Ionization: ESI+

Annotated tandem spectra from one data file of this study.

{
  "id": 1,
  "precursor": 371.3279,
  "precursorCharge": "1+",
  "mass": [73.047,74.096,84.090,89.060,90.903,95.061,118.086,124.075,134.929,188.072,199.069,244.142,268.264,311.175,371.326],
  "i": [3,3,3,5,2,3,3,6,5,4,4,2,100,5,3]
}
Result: The ion is C21H43N2O3+.

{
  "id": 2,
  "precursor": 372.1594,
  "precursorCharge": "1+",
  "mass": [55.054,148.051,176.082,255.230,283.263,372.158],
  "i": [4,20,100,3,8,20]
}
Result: [M+H]+ of C19H22ClN5O: Trazodone, O=c1n(CCCN2CCN(c3cccc(Cl)c3)CC2)nc2ccccn12.
Chance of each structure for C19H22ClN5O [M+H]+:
  Trazodone, O=c1n(CCCN2CCN(c3cccc(Cl)c3)CC2)nc2ccccn12: 94%
  none of these: 6%

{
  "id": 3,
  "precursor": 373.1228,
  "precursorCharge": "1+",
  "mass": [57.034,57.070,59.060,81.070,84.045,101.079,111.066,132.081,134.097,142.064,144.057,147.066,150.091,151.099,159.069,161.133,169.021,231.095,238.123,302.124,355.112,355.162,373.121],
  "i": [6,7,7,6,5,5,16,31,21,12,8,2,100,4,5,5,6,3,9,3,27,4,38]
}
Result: [M+H]+ of C19H20N2O4S: Hydroxypioglitazone, CC(O)c1ccc(CCOc2ccc(CC3SC(=O)NC3=O)cc2)nc1, or an isomer much like it. Likely class: Phenol ethers.
Chance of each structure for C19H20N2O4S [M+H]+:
  Hydroxypioglitazone, CC(O)c1ccc(CCOc2ccc(CC3SC(=O)NC3=O)cc2)nc1: 47%
  CCc1ccc(C(O)COc2ccc(CC3SC(=O)NC3=O)cc2)nc1: 9%
  CCc1ccc(CCOc2ccc(CC3SC(=O)NC3=O)cc2)[n+]([O-])c1: 3%
  none of these: 41%
